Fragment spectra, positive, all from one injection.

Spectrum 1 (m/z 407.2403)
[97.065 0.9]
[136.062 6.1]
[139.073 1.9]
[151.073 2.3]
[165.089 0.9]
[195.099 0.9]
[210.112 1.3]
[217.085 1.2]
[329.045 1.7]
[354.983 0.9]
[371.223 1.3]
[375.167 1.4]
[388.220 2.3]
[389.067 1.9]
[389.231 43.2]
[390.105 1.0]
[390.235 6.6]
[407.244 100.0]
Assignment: Not annotated. Elutes at 3.5 min.

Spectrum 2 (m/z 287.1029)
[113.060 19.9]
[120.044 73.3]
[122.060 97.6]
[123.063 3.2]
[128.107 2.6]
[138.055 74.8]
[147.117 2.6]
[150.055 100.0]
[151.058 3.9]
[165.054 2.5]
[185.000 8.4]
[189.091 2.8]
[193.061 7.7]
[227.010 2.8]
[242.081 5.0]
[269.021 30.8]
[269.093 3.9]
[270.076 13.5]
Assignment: The ion is C15H15N2O4+. Estimated probability 0.99. Elutes at 3.7 min.
Peak assignments: 113.060 C6H9O2+ loss of C9H6N2O2; 120.044 C7H6NO+ loss of C8H9NO3; 122.060 C7H8NO+ loss of C8H7NO3; 138.055 C7H8NO2+ loss of C8H7NO2; 150.055 C8H8NO2+ loss of C7H7NO2; 193.061 C9H9N2O3+ loss of C6H6O; 242.081 C14H12NO3+ loss of CH3NO; 270.076 C15H12NO4+ loss of NH3

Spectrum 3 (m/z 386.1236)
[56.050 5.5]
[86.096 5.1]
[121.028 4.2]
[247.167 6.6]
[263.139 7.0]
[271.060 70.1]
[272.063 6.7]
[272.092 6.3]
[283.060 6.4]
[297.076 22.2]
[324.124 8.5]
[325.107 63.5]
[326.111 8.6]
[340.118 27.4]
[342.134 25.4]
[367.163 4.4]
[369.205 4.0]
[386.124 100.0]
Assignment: Ion C20H20NO7+, likely [M+H]+ of C20H19NO7; structure open. Estimated probability 0.83. Elutes at 3.7 min.
Peak assignments: 56.050 C3H6N+; 86.096 C5H12N+; 121.028 C7H5O2+; 271.060 C15H11O5+ loss of C5H9NO2; 272.092 C15H14NO4+ loss of C5H6O3; 283.060 C16H11O5+ loss of C4H9NO2; 297.076 C17H13O5+ loss of C3H7NO2; 324.124 C19H18NO4+ loss of CH2O3; 325.107 C19H17O5+ loss of CH3NO2; 340.118 C19H18NO5+ loss of CH2O2; 342.134 C19H20NO5+ loss of CO2; 386.124 precursor

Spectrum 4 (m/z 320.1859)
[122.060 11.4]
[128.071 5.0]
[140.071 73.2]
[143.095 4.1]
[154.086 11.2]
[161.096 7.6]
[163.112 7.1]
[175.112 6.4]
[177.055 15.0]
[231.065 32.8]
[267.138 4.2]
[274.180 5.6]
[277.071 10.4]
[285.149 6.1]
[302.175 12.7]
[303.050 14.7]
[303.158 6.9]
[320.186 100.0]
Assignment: The ion is C18H26NO4+. Estimated probability 0.99. Elutes at 3.7 min.
Peak assignments: 122.060 C7H8NO+ loss of C11H18O3; 128.071 C6H10NO2+ loss of C12H16O2; 140.071 C7H10NO2+ loss of C11H16O2; 154.086 C8H12NO2+ loss of C10H14O2; 161.096 C11H13O+ loss of C7H13NO3; 163.112 C11H15O+ loss of C7H11NO3; 175.112 C12H15O+ loss of C6H11NO3; 177.055 C10H9O3+ loss of C8H17NO; 267.138 C18H19O2+ loss of 2 H2O + NH3; 274.180 C17H24NO2+ loss of CH2O2; 285.149 C18H21O3+ loss of H2O + NH3; 302.175 C18H24NO3+ loss of H2O; 320.186 precursor

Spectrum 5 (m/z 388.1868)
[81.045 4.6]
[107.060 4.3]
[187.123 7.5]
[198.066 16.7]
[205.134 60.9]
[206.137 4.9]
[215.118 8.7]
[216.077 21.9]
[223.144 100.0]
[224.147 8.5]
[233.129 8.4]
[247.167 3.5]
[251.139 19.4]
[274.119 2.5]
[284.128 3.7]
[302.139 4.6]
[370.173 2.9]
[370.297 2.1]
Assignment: Ion C20H26N3O5+, likely [M+H]+ of C20H25N3O5; structure open. Estimated probability 0.92. Elutes at 3.8 min.
Peak assignments: 81.045 C4H5N2+; 107.060 C6H7N2+; 187.123 C12H15N2+; 198.066 C11H8N3O+ loss of C9H18O4; 205.134 C12H17N2O+ loss of C8H9NO4; 215.118 C13H15N2O+ loss of C7H11NO4; 216.077 C11H10N3O2+ loss of C9H16O3; 223.144 C12H19N2O2+ loss of C8H7NO3; 233.129 C13H17N2O2+ loss of C7H9NO3; 251.139 C13H19N2O3+ loss of C7H7NO2; 302.139 C17H20NO4+ loss of C3H6N2O

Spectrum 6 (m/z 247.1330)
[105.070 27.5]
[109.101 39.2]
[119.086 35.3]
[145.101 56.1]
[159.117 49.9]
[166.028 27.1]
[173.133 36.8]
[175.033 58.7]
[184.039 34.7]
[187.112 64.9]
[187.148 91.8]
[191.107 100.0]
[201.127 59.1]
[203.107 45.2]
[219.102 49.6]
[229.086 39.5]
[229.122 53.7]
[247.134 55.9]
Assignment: The ion is C15H19O3+. Estimated probability 1.00. Elutes at 3.9 min.
Peak assignments: 105.070 C8H9+ loss of C7H10O3; 109.101 C8H13+ loss of C7H6O3; 119.086 C9H11+ loss of C6H8O3; 145.101 C11H13+ loss of C4H6O3; 159.117 C12H15+ loss of C3H4O3; 173.133 C13H17+ loss of C2H2O3; 187.112 C13H15O+ loss of C2H4O2; 191.107 C12H15O2+ loss of C3H4O; 201.127 C14H17O+ loss of CH2O2; 203.107 C13H15O2+ loss of C2H4O; 219.102 C13H15O3+ loss of C2H4; 229.122 C15H17O2+ loss of H2O; 247.134 precursor

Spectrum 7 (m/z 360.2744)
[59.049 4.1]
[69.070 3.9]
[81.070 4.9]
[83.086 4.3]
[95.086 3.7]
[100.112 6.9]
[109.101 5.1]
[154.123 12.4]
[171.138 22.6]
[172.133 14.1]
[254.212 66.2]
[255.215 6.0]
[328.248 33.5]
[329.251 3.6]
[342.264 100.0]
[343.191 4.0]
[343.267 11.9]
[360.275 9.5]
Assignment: Ion C19H38NO5+, likely [M+H]+ of C19H37NO5; structure open. Estimated probability 0.95. Elutes at 4.1 min.
Peak assignments: 59.049 C3H7O+; 81.070 C6H9+; 83.086 C6H11+; 100.112 C6H14N+; 109.101 C8H13+; 154.123 C9H16NO+; 171.138 C10H19O2+ loss of C9H19NO3; 172.133 C9H18NO2+ loss of C10H20O3; 254.212 C15H28NO2+ loss of C4H10O3; 328.248 C18H34NO4+ loss of CH4O; 342.264 C19H36NO4+ loss of H2O; 360.275 precursor

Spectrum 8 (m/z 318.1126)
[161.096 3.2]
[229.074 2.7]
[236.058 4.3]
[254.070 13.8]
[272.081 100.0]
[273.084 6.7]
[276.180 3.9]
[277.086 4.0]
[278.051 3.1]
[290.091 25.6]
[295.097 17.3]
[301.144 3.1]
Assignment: No confident match or formula. Elutes at 4.1 min.

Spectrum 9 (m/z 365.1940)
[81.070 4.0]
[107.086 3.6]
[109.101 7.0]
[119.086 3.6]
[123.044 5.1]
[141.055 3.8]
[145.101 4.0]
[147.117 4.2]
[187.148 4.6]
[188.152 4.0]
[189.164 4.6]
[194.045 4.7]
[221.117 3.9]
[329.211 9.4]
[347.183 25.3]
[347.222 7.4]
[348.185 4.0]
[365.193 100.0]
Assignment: Ion C18H30NaO6+, likely [M+Na]+ of C18H30O6; structure open. Estimated probability 0.93. Elutes at 4.3 min.
Peak assignments: 81.070 C6H9+; 107.086 C8H11+; 109.101 C8H13+; 119.086 C9H11+; 123.044 C7H7O2+; 141.055 C7H9O3+; 145.101 C11H13+; 187.148 C14H19+ loss of C4H11NaO6; 189.164 C14H21+ loss of C4H9NaO6; 221.117 C13H17O3+ loss of C5H13NaO3; 347.183 C18H28NaO5+ loss of H2O; 365.193 precursor

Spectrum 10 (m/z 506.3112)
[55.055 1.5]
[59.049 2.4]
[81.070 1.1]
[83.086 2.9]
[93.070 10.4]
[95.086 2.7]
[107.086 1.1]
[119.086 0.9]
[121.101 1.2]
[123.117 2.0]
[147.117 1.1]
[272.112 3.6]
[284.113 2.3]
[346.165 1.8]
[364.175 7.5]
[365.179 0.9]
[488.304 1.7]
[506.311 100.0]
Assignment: The ion is C28H44NO7+. Estimated probability 0.94. Elutes at 4.4 min.
Peak assignments: 55.055 C4H7+; 59.049 C3H7O+; 81.070 C6H9+; 83.086 C6H11+; 93.070 C7H9+; 95.086 C7H11+; 107.086 C8H11+; 119.086 C9H11+; 123.117 C9H15+; 272.112 C12H18NO6+; 284.113 C13H18NO6+; 346.165 C19H24NO5+ loss of C9H20O2; 364.175 C19H26NO6+ loss of C9H18O; 506.311 precursor

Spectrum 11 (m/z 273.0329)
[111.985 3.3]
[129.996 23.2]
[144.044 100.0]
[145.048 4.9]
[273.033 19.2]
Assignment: The ion is C13H9N2O3S+. Estimated probability 1.00. Elutes at 4.5 min.
Peak assignments: 129.996 C4H4NO2S+ loss of C9H5NO; 144.044 C9H6NO+ loss of C4H3NO2S; 273.033 precursor

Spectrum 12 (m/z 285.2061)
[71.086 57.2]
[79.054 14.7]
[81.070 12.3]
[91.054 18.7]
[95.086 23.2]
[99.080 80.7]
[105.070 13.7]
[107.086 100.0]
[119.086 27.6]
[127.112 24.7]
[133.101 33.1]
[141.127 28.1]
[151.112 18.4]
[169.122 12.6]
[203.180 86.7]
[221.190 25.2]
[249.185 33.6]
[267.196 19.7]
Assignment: Ion C16H29O4+, likely [M+H]+ of C16H28O4; structure open. Estimated probability 0.81. Elutes at 4.5 min.
Peak assignments: 71.086 C5H11+; 79.054 C6H7+; 81.070 C6H9+; 91.054 C7H7+ loss of C9H22O4; 95.086 C7H11+ loss of C9H18O4; 99.080 C6H11O+ loss of C10H18O3; 105.070 C8H9+ loss of C8H20O4; 107.086 C8H11+ loss of C8H18O4; 119.086 C9H11+ loss of C7H18O4; 127.112 C8H15O+ loss of C8H14O3; 141.127 C9H17O+ loss of C7H12O3; 151.112 C10H15O+ loss of C6H14O3; 169.122 C10H17O2+ loss of C6H12O2; 203.180 C15H23+ loss of CH6O4; 221.190 C15H25O+ loss of CH2O2 + H2O; 249.185 C16H25O2+ loss of 2 H2O; 267.196 C16H27O3+ loss of H2O

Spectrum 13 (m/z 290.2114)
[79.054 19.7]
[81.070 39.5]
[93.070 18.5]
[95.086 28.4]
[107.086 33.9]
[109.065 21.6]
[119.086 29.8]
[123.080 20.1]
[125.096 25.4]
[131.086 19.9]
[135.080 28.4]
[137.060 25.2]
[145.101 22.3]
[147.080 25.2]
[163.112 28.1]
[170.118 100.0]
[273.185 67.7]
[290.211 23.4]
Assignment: The ion is C18H28NO2+. Estimated probability 0.99. Elutes at 4.6 min.
Peak assignments: 79.054 C6H7+; 81.070 C6H9+; 93.070 C7H9+ loss of C11H19NO2; 95.086 C7H11+ loss of C11H17NO2; 107.086 C8H11+ loss of C10H17NO2; 109.065 C7H9O+ loss of C11H19NO; 119.086 C9H11+ loss of C9H17NO2; 123.080 C8H11O+ loss of C10H17NO; 125.096 C8H13O+ loss of C10H15NO; 131.086 C10H11+ loss of C8H17NO2; 135.080 C9H11O+ loss of C9H17NO; 137.060 C8H9O2+ loss of C10H19N; 145.101 C11H13+ loss of C7H15NO2; 147.080 C10H11O+ loss of C8H17NO; 163.112 C11H15O+ loss of C7H13NO; 170.118 C9H16NO2+ loss of C9H12; 273.185 C18H25O2+ loss of NH3; 290.211 precursor

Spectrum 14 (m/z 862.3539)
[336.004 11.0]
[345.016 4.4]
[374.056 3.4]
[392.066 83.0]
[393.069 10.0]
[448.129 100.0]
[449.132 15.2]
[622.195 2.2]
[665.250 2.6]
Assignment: Unassigned. Elutes at 4.6 min.

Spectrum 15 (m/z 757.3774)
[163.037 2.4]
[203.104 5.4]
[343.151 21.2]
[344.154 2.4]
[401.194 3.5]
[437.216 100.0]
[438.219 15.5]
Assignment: Not annotated. Elutes at 4.6 min.

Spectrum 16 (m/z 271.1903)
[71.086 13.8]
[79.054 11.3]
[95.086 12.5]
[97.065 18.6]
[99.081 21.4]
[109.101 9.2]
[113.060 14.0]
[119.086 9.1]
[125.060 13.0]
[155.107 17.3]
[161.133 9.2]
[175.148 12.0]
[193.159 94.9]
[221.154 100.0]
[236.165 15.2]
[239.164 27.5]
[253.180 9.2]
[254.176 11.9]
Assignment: Ion C15H27O4+, likely [M+H]+ of C15H26O4; structure open. Estimated probability 0.89. Elutes at 4.6 min.
Peak assignments: 71.086 C5H11+; 79.054 C6H7+ loss of C9H20O4; 95.086 C7H11+ loss of C8H16O4; 97.065 C6H9O+ loss of C9H18O3; 99.081 C6H11O+ loss of C9H16O3; 109.101 C8H13+ loss of C7H14O4; 113.060 C6H9O2+ loss of C9H18O2; 119.086 C9H11+ loss of C6H16O4; 125.060 C7H9O2+ loss of C8H18O2; 155.107 C9H15O2+ loss of C6H12O2; 161.133 C12H17+ loss of C3H10O4; 175.148 C13H19+ loss of C2H8O4; 193.159 C13H21O+ loss of C2H6O3; 221.154 C14H21O2+ loss of CH6O2; 239.164 C14H23O3+ loss of CH4O; 253.180 C15H25O3+ loss of H2O

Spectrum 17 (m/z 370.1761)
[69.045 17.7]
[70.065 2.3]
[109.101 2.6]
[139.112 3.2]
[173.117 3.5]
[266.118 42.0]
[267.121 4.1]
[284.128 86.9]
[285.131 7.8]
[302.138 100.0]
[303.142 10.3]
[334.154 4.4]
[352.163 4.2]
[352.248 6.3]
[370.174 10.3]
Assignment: Tentative composition C20H24N3O4+. Estimated probability 0.67. Elutes at 4.6 min.
Peak assignments: 69.045 C3H5N2+; 266.118 C17H16NO2+ loss of C3H8N2O2; 284.128 C17H18NO3+ loss of C3H6N2O; 302.138 C17H20NO4+ loss of C3H4N2; 334.154 C20H20N3O2+ loss of 2 H2O; 370.174 precursor

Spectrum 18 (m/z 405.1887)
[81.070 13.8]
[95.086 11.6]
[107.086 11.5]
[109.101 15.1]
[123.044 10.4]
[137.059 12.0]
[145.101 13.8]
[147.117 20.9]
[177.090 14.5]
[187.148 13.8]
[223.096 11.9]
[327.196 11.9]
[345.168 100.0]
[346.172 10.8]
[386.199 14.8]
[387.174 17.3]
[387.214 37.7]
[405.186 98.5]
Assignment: Ion C20H30NaO7+, likely [M+Na]+ of C20H30O7; structure open. Estimated probability 0.91. Elutes at 4.9 min.
Peak assignments: 81.070 C6H9+; 95.086 C7H11+; 107.086 C8H11+; 109.101 C8H13+; 123.044 C7H7O2+; 137.059 C8H9O2+; 145.101 C11H13+; 177.090 C11H13O2+; 187.148 C14H19+; 223.096 C12H15O4+ loss of C8H15NaO3; 345.168 C18H26NaO5+ loss of C2H4O2; 405.186 precursor
Chance of each structure for C20H30O7 [M+Na]+: CC(=O)OCC1(C)C(OC(C)=O)CCC2(C)C(CCC(=O)O)C(=O)CCC12, p=5%; COC1C=C(C)CC(O)C2(O)C(CC2(C)COC(C)=O)C(COC(C)=O)=C1, p=4%; CC(=O)OCC12CCC(C)=CC1OC1C(O)C(OC(C)=O)C2(C)C1(C)CO, p=4%; other, p=87%

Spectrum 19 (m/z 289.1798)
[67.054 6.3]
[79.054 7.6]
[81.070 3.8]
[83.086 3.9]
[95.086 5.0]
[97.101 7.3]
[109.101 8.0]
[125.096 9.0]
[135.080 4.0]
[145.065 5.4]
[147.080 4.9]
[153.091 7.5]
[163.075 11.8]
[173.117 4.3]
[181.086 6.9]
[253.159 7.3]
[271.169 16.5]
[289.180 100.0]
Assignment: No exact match. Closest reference: FA 18:2;O3 ([M+H-2H2O]+ 293.2111), shifted by -4.0313 (-H4). Ion formula C18H25O3+. Treat the relationship as a lead only. Elutes at 5.0 min.
Peak assignments: 67.054 C5H7+; 79.054 C6H7+; 81.070 C6H9+; 83.086 C6H11+; 95.086 C7H11+ loss of C11H14O3; 97.101 C7H13+ loss of C11H12O3; 109.101 C8H13+ loss of C10H12O3; 125.096 C8H13O+ loss of C10H12O2; 135.080 C9H11O+ loss of C9H14O2; 145.065 C10H9O+ loss of C8H16O2; 147.080 C10H11O+ loss of C8H14O2; 253.159 C18H21O+ loss of 2 H2O; 271.169 C18H23O2+ loss of H2O; 289.180 precursor

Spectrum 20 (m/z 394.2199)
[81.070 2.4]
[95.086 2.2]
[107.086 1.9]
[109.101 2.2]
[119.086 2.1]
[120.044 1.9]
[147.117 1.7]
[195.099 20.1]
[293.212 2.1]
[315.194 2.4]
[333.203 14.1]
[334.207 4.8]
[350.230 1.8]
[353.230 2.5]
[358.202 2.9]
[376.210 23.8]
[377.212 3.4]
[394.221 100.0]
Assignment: Ion C19H33NNaO6+, likely [M+Na]+ of C19H33NO6; structure open. Estimated probability 0.92. Elutes at 5.0 min.
Peak assignments: 81.070 C6H9+; 95.086 C7H11+; 107.086 C8H11+; 109.101 C8H13+; 119.086 C9H11+; 120.044 C7H6NO+; 195.099 C9H16NaO3+ loss of C10H17NO3; 293.212 C18H29O3+ loss of CH4NNaO3; 315.194 C18H28NaO3+ loss of CH5NO3; 333.203 C18H30NaO4+ loss of CH3NO2; 350.230 C18H33NNaO4+ loss of CO2; 376.210 C19H31NNaO5+ loss of H2O; 394.221 precursor

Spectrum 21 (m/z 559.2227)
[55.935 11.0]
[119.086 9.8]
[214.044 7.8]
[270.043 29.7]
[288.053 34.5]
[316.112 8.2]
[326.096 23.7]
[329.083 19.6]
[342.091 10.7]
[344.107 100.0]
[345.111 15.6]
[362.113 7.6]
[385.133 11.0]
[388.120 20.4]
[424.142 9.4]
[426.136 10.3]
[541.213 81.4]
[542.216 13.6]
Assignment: Formula only (level 4): C25H28F2N8O5, [M+H]+. Elutes at 5.1 min.
Peak assignments: 119.086 C9H11+; 288.053 C12H7FN5O3+; 326.096 C15H10F2N7+; 342.091 C15H10F2N7O+; 344.107 C15H12F2N7O+; 385.133 C17H15F2N8O+ loss of C8H14O4; 388.120 C16H14F2N8O2+•; 426.136 C24H17FN5O2+ loss of CH12FN3O3; 541.213 C25H27F2N8O4+ loss of H2O

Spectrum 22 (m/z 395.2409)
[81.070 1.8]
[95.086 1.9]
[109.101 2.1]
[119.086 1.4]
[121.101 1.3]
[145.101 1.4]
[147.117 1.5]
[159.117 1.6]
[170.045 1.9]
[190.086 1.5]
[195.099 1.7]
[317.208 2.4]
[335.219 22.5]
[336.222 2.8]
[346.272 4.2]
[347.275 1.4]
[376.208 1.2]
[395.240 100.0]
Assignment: Ion C20H36NaO6+, likely [M+Na]+ of C20H36O6; structure open. Estimated probability 0.92. Elutes at 5.2 min.
Peak assignments: 81.070 C6H9+; 95.086 C7H11+; 109.101 C8H13+; 119.086 C9H11+; 145.101 C11H13+; 159.117 C12H15+; 195.099 C9H16NaO3+; 317.208 C18H30NaO3+ loss of C2H6O3; 335.219 C18H32NaO4+ loss of C2H4O2; 395.240 precursor

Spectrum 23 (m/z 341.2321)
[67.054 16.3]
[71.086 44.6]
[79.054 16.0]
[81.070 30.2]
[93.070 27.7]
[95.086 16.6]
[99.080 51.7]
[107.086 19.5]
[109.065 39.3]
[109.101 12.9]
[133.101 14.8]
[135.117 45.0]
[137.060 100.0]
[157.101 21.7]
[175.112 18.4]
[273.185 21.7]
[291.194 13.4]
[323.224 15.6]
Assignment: The ion is C19H33O5+. Estimated probability 1.00. Elutes at 5.2 min.
Peak assignments: 67.054 C5H7+; 71.086 C5H11+; 79.054 C6H7+; 81.070 C6H9+; 93.070 C7H9+; 95.086 C7H11+; 99.080 C6H11O+; 107.086 C8H11+; 109.065 C7H9O+; 109.101 C8H13+; 137.060 C8H9O2+; 157.101 C12H13+ loss of C7H20O5; 175.112 C12H15O+ loss of C7H18O4; 273.185 C18H25O2+ loss of CH8O3

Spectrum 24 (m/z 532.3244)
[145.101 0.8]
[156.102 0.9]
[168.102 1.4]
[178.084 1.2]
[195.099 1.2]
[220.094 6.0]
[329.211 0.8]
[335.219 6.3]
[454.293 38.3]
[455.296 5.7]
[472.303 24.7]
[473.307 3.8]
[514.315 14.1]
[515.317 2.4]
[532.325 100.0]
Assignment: Ion C28H47NNaO7+, likely [M+Na]+ of C28H47NO7; structure open. Estimated probability 0.97. Elutes at 5.5 min.
Peak assignments: 220.094 C10H15NNaO3+; 335.219 C18H32NaO4+ loss of C10H15NO3; 454.293 C26H41NNaO4+ loss of C2H6O3; 472.303 C26H43NNaO5+ loss of C2H4O2; 514.315 C28H45NNaO6+ loss of H2O; 532.325 precursor

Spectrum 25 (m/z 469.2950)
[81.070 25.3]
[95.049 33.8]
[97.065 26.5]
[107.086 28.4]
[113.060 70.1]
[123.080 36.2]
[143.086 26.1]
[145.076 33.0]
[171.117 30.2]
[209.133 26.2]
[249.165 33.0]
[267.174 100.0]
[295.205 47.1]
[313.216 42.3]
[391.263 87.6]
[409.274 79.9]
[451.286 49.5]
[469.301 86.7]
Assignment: No confident match or formula. Elutes at 5.6 min.

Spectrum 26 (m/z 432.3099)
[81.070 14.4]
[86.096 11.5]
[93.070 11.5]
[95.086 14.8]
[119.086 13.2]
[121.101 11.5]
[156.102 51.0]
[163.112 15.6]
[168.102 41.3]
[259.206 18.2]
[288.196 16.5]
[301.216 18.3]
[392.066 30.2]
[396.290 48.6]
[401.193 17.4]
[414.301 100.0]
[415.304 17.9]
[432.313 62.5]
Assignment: Tentative composition C26H42NO4+. Estimated probability 0.57. Elutes at 5.6 min.
Peak assignments: 81.070 C6H9+; 86.096 C5H12N+; 93.070 C7H9+; 95.086 C7H11+; 119.086 C9H11+; 156.102 C8H14NO2+; 163.112 C11H15O+; 168.102 C9H14NO2+; 259.206 C18H27O+ loss of C8H15NO3; 288.196 C18H26NO2+ loss of C8H16O2; 301.216 C20H29O2+ loss of C6H13NO2; 396.290 C26H38NO2+ loss of 2 H2O; 414.301 C26H40NO3+ loss of H2O; 432.313 precursor

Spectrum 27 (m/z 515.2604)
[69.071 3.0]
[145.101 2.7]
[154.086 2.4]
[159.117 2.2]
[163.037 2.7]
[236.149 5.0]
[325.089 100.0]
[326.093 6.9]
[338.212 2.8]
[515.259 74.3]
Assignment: Ion C27H40NaO8+, likely [M+Na]+ of C27H40O8; structure open. Estimated probability 0.94. Elutes at 5.7 min.
Peak assignments: 325.089 C13H18NaO8+ loss of C14H22; 515.259 precursor

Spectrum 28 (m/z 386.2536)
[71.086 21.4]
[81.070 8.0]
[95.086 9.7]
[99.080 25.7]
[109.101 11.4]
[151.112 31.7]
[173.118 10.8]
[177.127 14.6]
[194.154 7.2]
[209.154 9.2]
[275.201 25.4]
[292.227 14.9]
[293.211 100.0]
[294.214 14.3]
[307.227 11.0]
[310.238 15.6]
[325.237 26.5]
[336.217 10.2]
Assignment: Ion C20H36NO6+, likely [M+H]+ of C20H35NO6; structure open. Estimated probability 0.93. Elutes at 5.9 min.
Peak assignments: 71.086 C5H11+; 81.070 C6H9+; 95.086 C7H11+; 99.080 C6H11O+; 109.101 C8H13+; 151.112 C10H15O+; 173.118 C9H17O3+; 177.127 C12H17O+; 194.154 C12H20NO+ loss of C8H16O5; 209.154 C13H21O2+ loss of C7H15NO4; 275.201 C18H27O2+ loss of C2H9NO4; 292.227 C18H30NO2+ loss of C2H6O4; 293.211 C18H29O3+ loss of C2H7NO3; 307.227 C19H31O3+ loss of CH5NO3; 310.238 C18H32NO3+ loss of C2H4O3; 325.237 C19H33O4+ loss of CH3NO2; 336.217 C19H30NO4+ loss of CH6O2

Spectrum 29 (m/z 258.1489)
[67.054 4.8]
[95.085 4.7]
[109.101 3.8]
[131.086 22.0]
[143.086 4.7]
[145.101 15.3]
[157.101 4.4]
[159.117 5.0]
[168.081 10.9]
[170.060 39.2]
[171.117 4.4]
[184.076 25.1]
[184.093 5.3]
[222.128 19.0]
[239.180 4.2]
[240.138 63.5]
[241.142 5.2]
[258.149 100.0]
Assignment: Level 4: C16H19NO2 | [M+H]+. Elutes at 6.0 min.
Peak assignments: 67.054 C5H7+ loss of C11H13NO2; 95.085 C7H11+ loss of C9H9NO2; 109.101 C8H13+ loss of C8H7NO2; 131.086 C10H11+ loss of C6H9NO2; 143.086 C11H11+ loss of C5H9NO2; 145.101 C11H13+ loss of C5H7NO2; 157.101 C12H13+ loss of C4H7NO2; 159.117 C12H15+ loss of C4H5NO2; 168.081 C12H10N+ loss of C4H10O2; 170.060 C11H8NO+ loss of C5H12O; 171.117 C13H15+ loss of C3H5NO2; 184.076 C12H10NO+ loss of C4H10O; 222.128 C16H16N+ loss of 2 H2O; 240.138 C16H18NO+ loss of H2O; 258.149 precursor

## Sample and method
Organism: Alternaria
MS platform: Q Exactive
Preparation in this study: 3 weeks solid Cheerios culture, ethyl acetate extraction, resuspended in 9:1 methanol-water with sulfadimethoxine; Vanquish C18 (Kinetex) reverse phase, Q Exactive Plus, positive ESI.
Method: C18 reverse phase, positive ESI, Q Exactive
Time: 3 weeks
Extract: ethyl acetate
Material: fungal culture extract
Title: Chemical and Genetic Fungal Diversity
Keywords: LCMS, ALTERNARIA
